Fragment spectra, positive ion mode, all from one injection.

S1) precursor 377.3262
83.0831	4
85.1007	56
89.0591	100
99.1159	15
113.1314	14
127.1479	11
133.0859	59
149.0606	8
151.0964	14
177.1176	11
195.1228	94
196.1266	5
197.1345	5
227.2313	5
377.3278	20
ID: Likely formula C21H44O5 ([M+H]+, ion C21H45O5+). Class: Organooxygen compounds. (p = 0.98). RT 6.1 min.
Peak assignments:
  377.3278 = C21H45O5+ precursor
  195.1228 = C8H19O5+
  151.0964 = C6H15O4+
  127.1479 = C9H19+
  113.1314 = C8H17+
  99.1159 = C7H15+
  85.1007 = C6H13+
Possible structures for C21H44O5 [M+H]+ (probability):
  43% 2-[2-[2-(2-tridecoxyethoxy)ethoxy]ethoxy]ethanol, CCCCCCCCCCCCCOCCOCCOCCOCCO
  5% 2-[2-[2-[2-(11-methyldodecoxy)ethoxy]ethoxy]ethoxy]ethanol, CC(C)CCCCCCCCCCOCCOCCOCCOCCO
  52% none of these

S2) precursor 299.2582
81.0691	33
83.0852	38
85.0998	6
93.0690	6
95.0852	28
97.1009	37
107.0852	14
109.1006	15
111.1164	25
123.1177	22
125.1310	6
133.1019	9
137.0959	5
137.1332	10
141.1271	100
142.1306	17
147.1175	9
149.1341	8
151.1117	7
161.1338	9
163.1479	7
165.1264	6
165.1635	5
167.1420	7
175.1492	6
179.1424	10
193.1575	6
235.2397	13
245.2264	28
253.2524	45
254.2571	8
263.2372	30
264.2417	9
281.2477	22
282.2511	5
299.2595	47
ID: The ion is C18H35O3+. Class: Fatty Acyls. (p = 1.00). RT 6.1 min.
Peak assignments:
  299.2595 = C18H35O3+ precursor
  281.2477 = C18H33O2+ (H2O lost)
  263.2372 = C18H31O+ (2 H2O lost)
  253.2524 = C17H33O+ (CH2O2 lost)
  245.2264 = C18H29+ (3 H2O lost)
  167.1420 = C11H19O+
  165.1635 = C12H21+
  163.1479 = C12H19+
  151.1117 = C10H15O+
  141.1271 = C9H17O+
  137.0959 = C9H13O+
  111.1164 = C8H15+
  109.1006 = C8H13+
  107.0852 = C8H11+
  97.1009 = C7H13+
  95.0852 = C7H11+
  93.0690 = C7H9+
  83.0852 = C6H11+
  81.0691 = C6H9+

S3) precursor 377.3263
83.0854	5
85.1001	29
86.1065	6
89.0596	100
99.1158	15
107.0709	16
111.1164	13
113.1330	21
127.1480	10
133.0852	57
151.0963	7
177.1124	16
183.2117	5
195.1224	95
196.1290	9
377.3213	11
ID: Likely formula C21H44O5 ([M+H]+, ion C21H45O5+). Class: Organooxygen compounds. (p = 0.98). RT 6.1 min.
Peak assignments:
  377.3213 = C21H45O5+ precursor
  195.1224 = C8H19O5+
  151.0963 = C6H15O4+
  127.1480 = C9H19+
  113.1330 = C8H17+
  111.1164 = C8H15+
  107.0709 = C4H11O3+
  99.1158 = C7H15+
  85.1001 = C6H13+
  83.0854 = C6H11+
Possible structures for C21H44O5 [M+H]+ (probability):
  43% 2-[2-[2-(2-tridecoxyethoxy)ethoxy]ethoxy]ethanol, CCCCCCCCCCCCCOCCOCCOCCOCCO
  5% 2-[2-[2-[2-(11-methyldodecoxy)ethoxy]ethoxy]ethoxy]ethanol, CC(C)CCCCCCCCCCOCCOCCOCCOCCO
  52% none of these

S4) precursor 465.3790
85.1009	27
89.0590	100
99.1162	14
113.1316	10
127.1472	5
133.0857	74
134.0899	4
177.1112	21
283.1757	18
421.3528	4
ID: Likely formula C25H52O7 ([M+H]+, ion C25H53O7+). Class: Organooxygen compounds. (p = 0.98). RT 6.1 min.
Peak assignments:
  421.3528 = C23H49O6+ (C2H4O lost)
  127.1472 = C9H19+
  113.1316 = C8H17+
  99.1162 = C7H15+
  85.1009 = C6H13+
Possible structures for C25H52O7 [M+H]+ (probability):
  30% CCCCCCCCCCCCCOCCOCCOCCOCCOCCOCCO
  5% CC(C)CCCCCCCCCCOCCOCCOCCOCCOCCOCCO
  65% none of these

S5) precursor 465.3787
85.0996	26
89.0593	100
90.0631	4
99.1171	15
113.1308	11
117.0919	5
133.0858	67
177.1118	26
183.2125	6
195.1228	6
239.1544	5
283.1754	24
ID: Likely formula C25H52O7 ([M+H]+, ion C25H53O7+). Class: Organooxygen compounds. (p = 0.97). RT 6.1 min.
Peak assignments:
  283.1754 = C12H27O7+
  195.1228 = C8H19O5+
  99.1171 = C7H15+
Possible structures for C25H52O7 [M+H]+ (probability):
  30% CCCCCCCCCCCCCOCCOCCOCCOCCOCCOCCO
  5% CC(C)CCCCCCCCCCOCCOCCOCCOCCOCCOCCO
  65% none of these

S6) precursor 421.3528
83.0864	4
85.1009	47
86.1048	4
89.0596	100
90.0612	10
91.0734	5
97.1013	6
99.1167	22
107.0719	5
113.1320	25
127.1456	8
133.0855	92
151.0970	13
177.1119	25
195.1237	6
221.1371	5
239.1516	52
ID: Likely formula C23H48O6 ([M+H]+, ion C23H49O6+). Class: Organooxygen compounds. (p = 0.94). RT 6.1 min.
Peak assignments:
  151.0970 = C6H15O4+
  113.1320 = C8H17+
  99.1167 = C7H15+
  97.1013 = C7H13+
  85.1009 = C6H13+
Possible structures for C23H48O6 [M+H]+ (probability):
  46% 2-[2-[2-[2-(2-tridecoxyethoxy)ethoxy]ethoxy]ethoxy]ethanol, CCCCCCCCCCCCCOCCOCCOCCOCCOCCO
  4% CC(C)CC(C)CC(C)CC(C)COCCOCCOCCOCCOCCO
  3% CC(C)CC(C)CCCC(C)CCOCCOCCOCCOCCOCCO
  47% none of these

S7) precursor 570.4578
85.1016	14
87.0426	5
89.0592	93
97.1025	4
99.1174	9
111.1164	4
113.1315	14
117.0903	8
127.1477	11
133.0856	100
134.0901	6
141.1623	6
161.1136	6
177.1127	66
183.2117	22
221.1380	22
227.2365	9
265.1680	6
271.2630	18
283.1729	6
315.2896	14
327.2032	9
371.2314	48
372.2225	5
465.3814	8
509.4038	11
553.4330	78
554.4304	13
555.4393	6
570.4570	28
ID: Likely formula C29H60O9 ([M+NH4]+, ion C29H64NO9+). Class: Organooxygen compounds. (p = 0.95). RT 6.2 min.
Peak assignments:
  570.4570 = C29H64NO9+ precursor
  509.4038 = C27H57O8+ (C2H7NO lost)
  372.2225 = C15H34NO9+
  283.1729 = C12H27O7+
  271.2630 = C17H35O2+
  227.2365 = C15H31O+
  221.1380 = C10H21O5+
  133.0856 = C6H13O3+
  127.1477 = C9H19+
  117.0903 = C6H13O2+
  113.1315 = C8H17+
  111.1164 = C8H15+
  99.1174 = C7H15+
  89.0592 = C4H9O2+
  85.1016 = C6H13+
Possible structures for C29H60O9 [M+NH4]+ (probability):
  33% CCCCCCCCCCCCCOCCOCCOCCOCCOCCOCCOCCOCCO
  7% CC(C)CCCCCCCCCCOCCOCCOCCOCCOCCOCCOCCOCCO
  60% none of these

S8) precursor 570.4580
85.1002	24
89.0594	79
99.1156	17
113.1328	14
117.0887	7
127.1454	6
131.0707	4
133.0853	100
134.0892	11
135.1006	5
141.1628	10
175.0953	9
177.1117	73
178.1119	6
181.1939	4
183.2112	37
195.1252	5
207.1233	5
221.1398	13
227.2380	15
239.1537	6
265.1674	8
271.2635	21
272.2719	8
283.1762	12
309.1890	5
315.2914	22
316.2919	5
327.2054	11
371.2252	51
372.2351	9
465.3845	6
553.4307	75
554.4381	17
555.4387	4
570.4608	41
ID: Likely formula C29H60O9 ([M+NH4]+, ion C29H64NO9+). Class: Organooxygen compounds. (p = 0.94). RT 6.2 min.
Peak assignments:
  570.4608 = C29H64NO9+ precursor
  553.4307 = C29H61O9+ (NH3 lost)
  371.2252 = C16H35O9+
  309.1890 = C14H29O7+
  283.1762 = C15H25NO4+•
  271.2635 = C17H35O2+
  221.1398 = C13H19NO2+•
  181.1939 = C13H25+
  177.1117 = C8H17O4+
  175.0953 = C8H15O4+
  141.1628 = C10H21+
  135.1006 = C6H15O3+
  133.0853 = C6H13O3+
  131.0707 = C6H11O3+
  113.1328 = C8H17+
  99.1156 = C7H15+
  89.0594 = C4H9O2+
  85.1002 = C6H13+
Possible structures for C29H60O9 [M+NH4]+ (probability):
  33% CCCCCCCCCCCCCOCCOCCOCCOCCOCCOCCOCCOCCO
  7% CC(C)CCCCCCCCCCOCCOCCOCCOCCOCCOCCOCCOCCO
  60% none of these

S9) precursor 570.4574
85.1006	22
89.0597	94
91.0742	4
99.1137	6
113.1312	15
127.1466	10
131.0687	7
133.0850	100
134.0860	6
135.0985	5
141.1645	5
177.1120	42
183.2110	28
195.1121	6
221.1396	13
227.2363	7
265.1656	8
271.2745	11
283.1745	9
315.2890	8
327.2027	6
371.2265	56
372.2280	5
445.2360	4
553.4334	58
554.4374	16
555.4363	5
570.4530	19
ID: Likely formula C29H60O9 ([M+NH4]+, ion C29H64NO9+). Class: Organooxygen compounds. (p = 0.94). RT 6.2 min.
Peak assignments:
  570.4530 = C29H64NO9+ precursor
  371.2265 = C16H35O9+
  283.1745 = C12H27O7+
  227.2363 = C15H31O+
  221.1396 = C13H19NO2+•
  183.2110 = C13H27+
  177.1120 = C8H17O4+
  133.0850 = C6H13O3+
  113.1312 = C8H17+
  91.0742 = C4H11O2+
  89.0597 = C4H9O2+
  85.1006 = C6H13+
Possible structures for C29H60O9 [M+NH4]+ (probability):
  33% CCCCCCCCCCCCCOCCOCCOCCOCCOCCOCCOCCOCCO
  7% CC(C)CCCCCCCCCCOCCOCCOCCOCCOCCOCCOCCOCCO
  60% none of these

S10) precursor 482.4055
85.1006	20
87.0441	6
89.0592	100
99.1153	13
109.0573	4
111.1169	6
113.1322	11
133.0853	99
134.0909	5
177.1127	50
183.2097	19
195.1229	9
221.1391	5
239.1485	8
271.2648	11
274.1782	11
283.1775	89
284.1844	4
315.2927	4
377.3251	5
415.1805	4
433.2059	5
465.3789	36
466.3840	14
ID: Likely formula C25H52O7 ([M+NH4]+, ion C25H56NO7+). Class: Organooxygen compounds. (p = 0.97). RT 6.2 min.
Peak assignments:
  465.3789 = C25H53O7+ (NH3 lost)
  377.3251 = C21H45O5+
  239.1485 = C10H23O6+
  195.1229 = C8H19O5+
  183.2097 = C13H27+
  113.1322 = C8H17+
  111.1169 = C8H15+
  87.0441 = C4H7O2+
  85.1006 = C6H13+
Possible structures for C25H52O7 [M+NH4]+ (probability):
  30% CCCCCCCCCCCCCOCCOCCOCCOCCOCCOCCO
  12% CC(C)CCCCCCCCCCOCCOCCOCCOCCOCCOCCO
  58% none of these

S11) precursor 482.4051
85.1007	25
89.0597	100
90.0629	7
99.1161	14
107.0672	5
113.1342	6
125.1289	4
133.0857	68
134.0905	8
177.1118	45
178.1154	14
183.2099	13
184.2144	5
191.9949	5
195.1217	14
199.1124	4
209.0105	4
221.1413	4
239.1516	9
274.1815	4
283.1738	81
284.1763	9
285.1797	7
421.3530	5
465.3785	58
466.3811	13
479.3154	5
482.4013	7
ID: Likely formula C25H52O7 ([M+NH4]+, ion C25H56NO7+). Class: Organooxygen compounds. (p = 0.98). RT 6.3 min.
Peak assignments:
  482.4013 = C25H56NO7+ precursor
  465.3785 = C25H53O7+ (NH3 lost)
  283.1738 = C12H27O7+
  195.1217 = C8H19O5+
  183.2099 = C13H27+
  99.1161 = C7H15+
  85.1007 = C6H13+
Possible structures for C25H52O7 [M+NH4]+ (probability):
  30% CCCCCCCCCCCCCOCCOCCOCCOCCOCCOCCO
  12% CC(C)CCCCCCCCCCOCCOCCOCCOCCOCCOCCO
  58% none of these

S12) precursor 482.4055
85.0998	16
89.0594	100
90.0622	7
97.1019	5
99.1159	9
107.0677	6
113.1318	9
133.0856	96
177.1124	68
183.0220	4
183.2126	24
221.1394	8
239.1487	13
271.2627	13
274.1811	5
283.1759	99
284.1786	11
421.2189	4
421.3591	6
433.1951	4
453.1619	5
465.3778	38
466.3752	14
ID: Likely formula C25H52O7 ([M+NH4]+, ion C25H56NO7+). Class: Organooxygen compounds. (p = 0.97). RT 6.3 min.
Peak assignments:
  465.3778 = C25H53O7+ (NH3 lost)
  239.1487 = C10H23O6+
  113.1318 = C8H17+
  99.1159 = C7H15+
  97.1019 = C7H13+
Possible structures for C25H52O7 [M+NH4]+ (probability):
  30% CCCCCCCCCCCCCOCCOCCOCCOCCOCCOCCO
  12% CC(C)CCCCCCCCCCOCCOCCOCCOCCOCCOCCO
  58% none of these

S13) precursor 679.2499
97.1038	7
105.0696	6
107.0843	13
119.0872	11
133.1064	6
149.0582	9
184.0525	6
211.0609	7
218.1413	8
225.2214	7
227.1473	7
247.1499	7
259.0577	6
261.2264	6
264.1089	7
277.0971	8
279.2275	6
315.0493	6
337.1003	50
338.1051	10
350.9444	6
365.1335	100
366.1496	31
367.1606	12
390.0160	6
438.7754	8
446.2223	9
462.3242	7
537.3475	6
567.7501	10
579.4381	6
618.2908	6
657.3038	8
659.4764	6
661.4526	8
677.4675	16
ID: No confident match or formula. RT 6.9 min.

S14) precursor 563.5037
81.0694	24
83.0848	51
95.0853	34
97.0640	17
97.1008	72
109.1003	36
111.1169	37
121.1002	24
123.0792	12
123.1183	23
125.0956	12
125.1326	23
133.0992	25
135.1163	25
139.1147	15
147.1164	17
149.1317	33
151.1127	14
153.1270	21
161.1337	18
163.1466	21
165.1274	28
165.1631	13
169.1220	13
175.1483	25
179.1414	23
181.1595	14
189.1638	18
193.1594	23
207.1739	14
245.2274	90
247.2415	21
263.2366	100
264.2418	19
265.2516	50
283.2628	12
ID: The ion is C36H67O4+. Class: Fatty Acyls. (p = 1.00). RT 8.7 min.
Peak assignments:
  283.2628 = C18H35O2+
  265.2516 = C18H33O+
  263.2366 = C18H31O+
  247.2415 = C18H31+
  207.1739 = C14H23O+
  189.1638 = C14H21+
  175.1483 = C13H19+
  169.1220 = C10H17O2+
  165.1631 = C12H21+
  165.1274 = C11H17O+
  153.1270 = C10H17O+
  149.1317 = C11H17+
  147.1164 = C11H15+
  135.1163 = C10H15+
  125.1326 = C9H17+
  125.0956 = C8H13O+
  123.0792 = C8H11O+
  121.1002 = C9H13+
  111.1169 = C8H15+
  109.1003 = C8H13+
  97.1008 = C7H13+
  97.0640 = C6H9O+
  95.0853 = C7H11+
  83.0848 = C6H11+
  81.0694 = C6H9+

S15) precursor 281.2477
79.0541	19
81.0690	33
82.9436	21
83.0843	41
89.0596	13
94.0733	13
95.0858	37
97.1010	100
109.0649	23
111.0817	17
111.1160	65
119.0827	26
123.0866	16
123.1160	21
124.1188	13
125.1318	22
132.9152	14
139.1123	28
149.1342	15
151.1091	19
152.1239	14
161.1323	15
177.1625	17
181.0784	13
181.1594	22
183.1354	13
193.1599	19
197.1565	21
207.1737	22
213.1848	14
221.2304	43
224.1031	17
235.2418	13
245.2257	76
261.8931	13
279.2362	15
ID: The ion is C18H33O2+. (p = 1.00). RT 8.9 min.
Peak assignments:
  245.2257 = C18H29+ (2 H2O lost)
  235.2418 = C17H31+ (CH2O2 lost)
  213.1848 = C13H25O2+ (C5H8 lost)
  207.1737 = C14H23O+ (C4H10O lost)
  177.1625 = C13H21+
  139.1123 = C9H15O+
  125.1318 = C9H17+
  123.1160 = C9H15+
  111.1160 = C8H15+
  109.0649 = C7H9O+
  97.1010 = C7H13+
  95.0858 = C7H11+
  83.0843 = C6H11+
  81.0690 = C6H9+
  79.0541 = C6H7+

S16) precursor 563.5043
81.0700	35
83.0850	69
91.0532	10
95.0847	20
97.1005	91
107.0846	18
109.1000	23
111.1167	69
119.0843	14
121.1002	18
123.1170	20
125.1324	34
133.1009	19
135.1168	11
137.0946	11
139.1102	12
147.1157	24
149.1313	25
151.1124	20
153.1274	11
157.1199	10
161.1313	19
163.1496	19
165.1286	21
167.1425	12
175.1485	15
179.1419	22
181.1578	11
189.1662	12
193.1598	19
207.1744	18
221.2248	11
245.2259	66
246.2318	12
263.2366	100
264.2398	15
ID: The ion is C36H67O4+. Class: Fatty Acyls. (p = 1.00). RT 8.9 min.
Peak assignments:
  263.2366 = C18H31O+
  245.2259 = C18H29+
  221.2248 = C16H29+
  207.1744 = C14H23O+
  181.1578 = C12H21O+
  179.1419 = C12H19O+
  175.1485 = C13H19+
  167.1425 = C11H19O+
  161.1313 = C12H17+
  153.1274 = C10H17O+
  149.1313 = C11H17+
  147.1157 = C11H15+
  135.1168 = C10H15+
  133.1009 = C10H13+
  125.1324 = C9H17+
  123.1170 = C9H15+
  121.1002 = C9H13+
  119.0843 = C9H11+
  111.1167 = C8H15+
  109.1000 = C8H13+
  107.0846 = C8H11+
  97.1005 = C7H13+
  95.0847 = C7H11+
  91.0532 = C7H7+
  83.0850 = C6H11+
  81.0700 = C6H9+

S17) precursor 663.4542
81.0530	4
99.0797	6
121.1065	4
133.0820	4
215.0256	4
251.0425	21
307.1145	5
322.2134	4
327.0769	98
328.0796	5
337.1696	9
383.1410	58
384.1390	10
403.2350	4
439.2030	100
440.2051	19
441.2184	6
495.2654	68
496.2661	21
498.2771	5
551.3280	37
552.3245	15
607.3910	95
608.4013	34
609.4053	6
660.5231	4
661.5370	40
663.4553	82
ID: Tentative: Tris(2,4-di-tert-butylphenyl)phosphate (C42H63O4P, [M+H]+), CC(C)(C)c1ccc(OP(=O)(Oc2ccc(C(C)(C)C)cc2C(C)(C)C)Oc2ccc(C(C)(C)C)cc2C(C)(C)C)c(C(C)(C)C)c1, or a close isomer. Compound class: Organic acids and derivatives > Organic phosphoric acids and derivatives. RT 9.1 min.
Peak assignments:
  663.4553 = C42H64O4P+ precursor
  607.3910 = C38H56O4P+ (C4H8 lost)
  551.3280 = C34H48O4P+
  495.2654 = C30H40O4P+
  439.2030 = C26H32O4P+
  383.1410 = C22H24O4P+
  327.0769 = C18H16O4P+

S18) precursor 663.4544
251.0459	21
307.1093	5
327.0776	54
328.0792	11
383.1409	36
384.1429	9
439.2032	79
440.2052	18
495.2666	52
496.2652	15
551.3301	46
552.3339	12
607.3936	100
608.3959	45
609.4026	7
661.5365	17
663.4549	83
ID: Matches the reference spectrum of Tris(2,4-di-tert-butylphenyl)phosphate. Formula C42H63O4P, ion [M+H]+, structure CC(C)(C)c1ccc(OP(=O)(Oc2ccc(C(C)(C)C)cc2C(C)(C)C)Oc2ccc(C(C)(C)C)cc2C(C)(C)C)c(C(C)(C)C)c1. Class: Organic acids and derivatives / Organic phosphoric acids and derivatives. RT 9.1 min.
Peak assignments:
  663.4549 = C42H64O4P+ precursor
  609.4026 = C38H58O4P+ (C4H6 lost)
  495.2666 = C30H40O4P+
  439.2032 = C26H32O4P+
  383.1409 = C22H24O4P+
  327.0776 = C18H16O4P+

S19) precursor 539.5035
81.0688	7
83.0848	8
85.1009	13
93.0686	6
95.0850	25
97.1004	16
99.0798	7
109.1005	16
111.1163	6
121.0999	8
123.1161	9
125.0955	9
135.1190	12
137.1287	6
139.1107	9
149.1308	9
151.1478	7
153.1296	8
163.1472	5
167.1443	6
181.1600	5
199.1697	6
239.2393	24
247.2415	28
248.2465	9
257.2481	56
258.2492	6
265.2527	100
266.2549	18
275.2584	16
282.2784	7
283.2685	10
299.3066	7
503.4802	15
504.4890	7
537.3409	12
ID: The ion is C34H67O4+. Class: Fatty Acyls. (p = 1.00). RT 9.7 min.
Peak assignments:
  503.4802 = C34H63O2+ (2 H2O lost)
  275.2584 = C16H35O3+
  265.2527 = C18H33O+
  247.2415 = C18H31+
  163.1472 = C12H19+
  151.1478 = C11H19+
  139.1107 = C9H15O+
  125.0955 = C8H13O+
  123.1161 = C9H15+
  121.0999 = C9H13+
  111.1163 = C8H15+
  109.1005 = C8H13+
  99.0798 = C6H11O+
  97.1004 = C7H13+
  95.0850 = C7H11+
  93.0686 = C7H9+
  85.1009 = C6H13+
  83.0848 = C6H11+
  81.0688 = C6H9+

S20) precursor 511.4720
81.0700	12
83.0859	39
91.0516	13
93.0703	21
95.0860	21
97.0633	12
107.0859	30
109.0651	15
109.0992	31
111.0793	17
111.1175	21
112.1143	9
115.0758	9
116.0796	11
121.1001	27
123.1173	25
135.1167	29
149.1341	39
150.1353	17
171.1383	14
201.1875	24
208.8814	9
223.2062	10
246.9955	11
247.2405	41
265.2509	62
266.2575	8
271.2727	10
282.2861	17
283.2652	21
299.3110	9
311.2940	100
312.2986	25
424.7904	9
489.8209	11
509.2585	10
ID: The ion is C32H63O4+. Class: Fatty Acyls. (p = 0.94). RT 9.8 min.
Peak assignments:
  311.2940 = C20H39O2+
  265.2509 = C18H33O+
  247.2405 = C18H31+
  171.1383 = C10H19O2+
  135.1167 = C10H15+
  123.1173 = C9H15+
  121.1001 = C9H13+
  115.0758 = C6H11O2+
  111.1175 = C8H15+
  111.0793 = C7H11O+
  109.0651 = C7H9O+
  107.0859 = C8H11+
  95.0860 = C7H11+
  93.0703 = C7H9+
  83.0859 = C6H11+
  81.0700 = C6H9+

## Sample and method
Source: Homo sapiens
Acquired on: maXis
Study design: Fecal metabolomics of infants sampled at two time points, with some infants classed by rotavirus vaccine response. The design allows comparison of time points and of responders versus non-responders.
Material: stool
Recent antibiotic use: <1 month
Extract: ethanol extraction
Dataset: CMI - UVA Fecal Metabolomics 10.11.2018
Repository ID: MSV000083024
